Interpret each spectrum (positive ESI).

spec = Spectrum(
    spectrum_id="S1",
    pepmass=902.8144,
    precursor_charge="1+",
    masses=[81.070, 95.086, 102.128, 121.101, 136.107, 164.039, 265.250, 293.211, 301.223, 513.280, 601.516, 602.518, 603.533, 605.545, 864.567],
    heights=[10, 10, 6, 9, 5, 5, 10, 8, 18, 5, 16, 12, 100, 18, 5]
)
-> Main product ions: 602.518 C38H68NO4+, 121.101 C9H13+, 95.086 C7H11+, 81.070 C6H9+. [M+NH4]+ of TG 54:3, C57H104O6 (rule-based lipid annotation). Elutes at 23.1 min. Energy setting: 25.

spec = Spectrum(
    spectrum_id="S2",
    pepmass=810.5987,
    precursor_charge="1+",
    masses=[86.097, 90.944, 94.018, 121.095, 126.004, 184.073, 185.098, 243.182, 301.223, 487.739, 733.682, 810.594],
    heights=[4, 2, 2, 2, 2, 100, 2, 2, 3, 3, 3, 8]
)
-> Assigned ions: 184.073 C5H15NO4P+, 86.097 C5H12N+. PC 38:4, C46H84NO8P, [M+H]+; phosphatidylcholine by its class-specific fragments. Elutes at 23.1 min. Energy setting: 25.

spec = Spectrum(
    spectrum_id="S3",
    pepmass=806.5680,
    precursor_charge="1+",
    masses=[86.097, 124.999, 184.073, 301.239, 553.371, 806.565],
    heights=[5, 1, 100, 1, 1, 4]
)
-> Fragments are those of a phosphatidylcholine. Mass fits PC 38:6, C46H80NO8P, as [M+H]+. Elutes at 23.1 min. Energy setting: 25.

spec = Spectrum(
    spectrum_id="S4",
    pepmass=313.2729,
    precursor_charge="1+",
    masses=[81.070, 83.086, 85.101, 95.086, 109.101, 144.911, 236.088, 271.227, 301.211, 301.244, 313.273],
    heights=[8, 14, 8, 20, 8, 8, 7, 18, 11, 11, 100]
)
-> The ion is C19H37O3+. (p = 0.95). Elutes at 23.1 min. Energy setting: 25.

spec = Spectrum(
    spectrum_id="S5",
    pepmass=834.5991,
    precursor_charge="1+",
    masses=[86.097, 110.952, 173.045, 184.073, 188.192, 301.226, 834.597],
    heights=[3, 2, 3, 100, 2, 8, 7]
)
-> Level 3: PC 40:6 | C48H84NO8P | [M+H]+. Elutes at 23.1 min. Energy setting: 25.

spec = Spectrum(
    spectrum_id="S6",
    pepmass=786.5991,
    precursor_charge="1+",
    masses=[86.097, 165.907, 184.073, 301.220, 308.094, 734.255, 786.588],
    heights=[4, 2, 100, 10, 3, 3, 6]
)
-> phosphatidylcholine; PC 36:2; C44H84NO8P; [M+H]+. Elutes at 23.1 min. Energy setting: 25.

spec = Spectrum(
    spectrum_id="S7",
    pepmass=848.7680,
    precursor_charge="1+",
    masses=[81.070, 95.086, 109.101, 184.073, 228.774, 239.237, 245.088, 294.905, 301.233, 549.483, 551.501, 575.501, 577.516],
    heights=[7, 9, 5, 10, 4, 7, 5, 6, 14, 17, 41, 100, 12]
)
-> triacylglycerol; TG 50:2; C53H98O6; [M+NH4]+. Sum composition; the individual chains are not resolved. Elutes at 23.1 min. Energy setting: 25.

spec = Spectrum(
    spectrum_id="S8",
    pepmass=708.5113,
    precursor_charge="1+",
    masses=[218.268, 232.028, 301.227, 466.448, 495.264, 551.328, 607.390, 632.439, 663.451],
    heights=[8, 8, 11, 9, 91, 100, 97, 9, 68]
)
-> Unknown. Elutes at 23.1 min. Energy setting: 25.

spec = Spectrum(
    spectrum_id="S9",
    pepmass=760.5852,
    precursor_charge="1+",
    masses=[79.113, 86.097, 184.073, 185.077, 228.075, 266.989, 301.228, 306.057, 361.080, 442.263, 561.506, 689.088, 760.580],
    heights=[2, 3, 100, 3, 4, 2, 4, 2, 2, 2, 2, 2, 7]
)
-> phosphatidylcholine; PC 34:1; C42H82NO8P; [M+H]+. Only the total of carbons and double bonds is known. Elutes at 23.1 min. Energy setting: 25.

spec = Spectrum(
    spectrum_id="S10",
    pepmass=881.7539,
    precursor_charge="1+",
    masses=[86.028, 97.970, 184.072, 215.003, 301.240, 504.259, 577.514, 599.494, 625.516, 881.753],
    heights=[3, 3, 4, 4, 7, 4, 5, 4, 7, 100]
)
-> No confident match or formula. Elutes at 23.1 min. Energy setting: 25.

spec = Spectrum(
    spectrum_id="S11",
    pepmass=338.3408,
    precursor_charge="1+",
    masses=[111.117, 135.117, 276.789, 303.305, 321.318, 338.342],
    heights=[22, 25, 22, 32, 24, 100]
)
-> The ion is C22H44NO+. (p = 1.00). Elutes at 23.2 min. Energy setting: 25.

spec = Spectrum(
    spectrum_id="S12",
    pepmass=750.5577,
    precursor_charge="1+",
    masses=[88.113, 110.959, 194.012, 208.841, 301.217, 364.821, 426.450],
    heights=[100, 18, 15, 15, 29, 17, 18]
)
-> Not annotated. Elutes at 23.2 min. Energy setting: 25.

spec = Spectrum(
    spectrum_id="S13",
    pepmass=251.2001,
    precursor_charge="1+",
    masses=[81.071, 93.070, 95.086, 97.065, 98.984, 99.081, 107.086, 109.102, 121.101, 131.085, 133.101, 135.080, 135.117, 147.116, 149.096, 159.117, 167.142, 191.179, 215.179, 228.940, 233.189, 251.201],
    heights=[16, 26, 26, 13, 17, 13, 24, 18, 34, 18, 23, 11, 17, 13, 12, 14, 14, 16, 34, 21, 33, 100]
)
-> The ion is C16H27O2+. (p = 1.00). Elutes at 23.2 min. Energy setting: 25.
Possible structures for C16H26O2 [M+H]+ (probability): Sclareolide, CC1(C)CCCC2(C)C1CCC1(C)OC(=O)CC12: 10% | none of these: 90%

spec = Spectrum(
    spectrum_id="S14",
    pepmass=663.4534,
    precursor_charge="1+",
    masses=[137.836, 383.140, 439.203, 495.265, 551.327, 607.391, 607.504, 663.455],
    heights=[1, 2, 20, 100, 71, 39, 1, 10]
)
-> [M+H]+ of Tris(2,4-di-tert-butylphenyl)phosphate (C42H63O4P); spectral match. CC(C)(C)c1ccc(OP(=O)(Oc2ccc(C(C)(C)C)cc2C(C)(C)C)Oc2ccc(C(C)(C)C)cc2C(C)(C)C)c(C(C)(C)C)c1. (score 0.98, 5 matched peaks) May be an in-source fragment of S8. Elutes at 23.2 min. Energy setting: 25.

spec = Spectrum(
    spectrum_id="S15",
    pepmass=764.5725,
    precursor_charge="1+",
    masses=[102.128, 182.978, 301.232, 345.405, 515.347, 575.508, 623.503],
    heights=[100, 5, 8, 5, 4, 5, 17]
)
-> No annotation. Elutes at 23.2 min. Energy setting: 25.

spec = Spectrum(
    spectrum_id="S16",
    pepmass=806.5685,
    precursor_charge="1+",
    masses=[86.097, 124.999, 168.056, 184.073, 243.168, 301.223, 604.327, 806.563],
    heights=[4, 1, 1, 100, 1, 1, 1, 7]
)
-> Level 3: PC 38:6 | C46H80NO8P | [M+H]+. Elutes at 23.2 min. Energy setting: 25.

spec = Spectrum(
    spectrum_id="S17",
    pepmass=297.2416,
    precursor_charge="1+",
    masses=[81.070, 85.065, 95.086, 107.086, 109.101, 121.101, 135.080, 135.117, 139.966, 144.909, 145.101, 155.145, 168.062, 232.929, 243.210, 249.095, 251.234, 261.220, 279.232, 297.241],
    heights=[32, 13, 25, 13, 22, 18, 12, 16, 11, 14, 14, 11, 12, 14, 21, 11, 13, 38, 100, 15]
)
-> The ion is C18H33O3+. (p = 1.00). Elutes at 23.2 min. Energy setting: 25.

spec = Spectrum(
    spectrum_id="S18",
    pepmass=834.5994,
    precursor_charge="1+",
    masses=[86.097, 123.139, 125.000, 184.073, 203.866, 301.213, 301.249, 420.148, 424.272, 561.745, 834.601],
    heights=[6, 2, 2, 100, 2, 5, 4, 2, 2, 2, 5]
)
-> Lipid: PC 40:6 (C48H84NO8P, [M+H]+). Sum composition; the individual chains are not resolved. Elutes at 23.2 min. Energy setting: 25.

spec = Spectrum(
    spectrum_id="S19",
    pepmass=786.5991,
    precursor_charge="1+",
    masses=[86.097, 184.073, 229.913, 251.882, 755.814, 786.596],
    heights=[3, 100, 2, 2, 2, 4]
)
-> Fragments are those of a phosphatidylcholine. Mass fits PC 36:2, C44H84NO8P, as [M+H]+. Elutes at 23.2 min. Energy setting: 25.

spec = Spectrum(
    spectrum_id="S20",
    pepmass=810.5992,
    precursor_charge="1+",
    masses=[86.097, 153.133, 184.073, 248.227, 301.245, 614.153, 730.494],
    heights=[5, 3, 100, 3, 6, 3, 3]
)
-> Level 3: PC 38:4 | C46H84NO8P | [M+H]+. Elutes at 23.2 min. Energy setting: 25.

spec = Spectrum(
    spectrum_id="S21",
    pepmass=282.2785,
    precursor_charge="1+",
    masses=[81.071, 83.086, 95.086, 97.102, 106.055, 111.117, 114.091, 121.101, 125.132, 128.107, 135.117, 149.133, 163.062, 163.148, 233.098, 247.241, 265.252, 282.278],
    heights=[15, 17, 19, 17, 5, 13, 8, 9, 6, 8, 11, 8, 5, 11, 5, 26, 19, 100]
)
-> The ion is C18H36NO+. (p = 1.00). Elutes at 23.2 min. Energy setting: 25.

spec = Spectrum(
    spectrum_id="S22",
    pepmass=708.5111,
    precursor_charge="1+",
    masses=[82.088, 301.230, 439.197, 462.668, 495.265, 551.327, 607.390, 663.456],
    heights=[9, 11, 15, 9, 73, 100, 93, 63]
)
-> Unassigned. Elutes at 23.2 min. Energy setting: 25.

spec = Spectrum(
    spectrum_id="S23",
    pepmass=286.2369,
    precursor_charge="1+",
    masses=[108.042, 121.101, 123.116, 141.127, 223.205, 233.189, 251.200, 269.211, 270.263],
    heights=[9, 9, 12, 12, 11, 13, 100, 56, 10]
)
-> Ion C16H32NO3+, likely [M+NH4]+ of C16H28O3; structure open. (p = 0.83). Elutes at 23.3 min. Energy setting: 25.

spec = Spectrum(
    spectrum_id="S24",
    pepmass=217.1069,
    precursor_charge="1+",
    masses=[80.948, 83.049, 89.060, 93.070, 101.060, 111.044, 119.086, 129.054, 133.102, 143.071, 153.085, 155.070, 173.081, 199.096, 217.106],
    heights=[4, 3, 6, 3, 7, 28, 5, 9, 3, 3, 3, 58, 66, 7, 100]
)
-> No annotation. Elutes at 23.3 min. Energy setting: 25.

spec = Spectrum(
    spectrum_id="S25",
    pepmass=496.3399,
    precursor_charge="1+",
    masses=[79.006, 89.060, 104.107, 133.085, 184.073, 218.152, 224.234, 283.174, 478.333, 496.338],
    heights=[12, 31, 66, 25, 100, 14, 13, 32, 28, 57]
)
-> lysophosphatidylcholine; LPC 16:0; C24H50NO7P; [M+H]+. The spectrum gives chain length, not branching or attachment site. Elutes at 23.3 min. Energy setting: 25.

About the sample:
Sample origin: Mus musculus
MS platform: Thermo Q Exactive Plus Orbitrap
Method: positive mode, reversed phase C18
Treatment: 24 h fasting then N-acetylcysteine
Time: 3 h NAC
Material: liver
Genotype: wild type
Run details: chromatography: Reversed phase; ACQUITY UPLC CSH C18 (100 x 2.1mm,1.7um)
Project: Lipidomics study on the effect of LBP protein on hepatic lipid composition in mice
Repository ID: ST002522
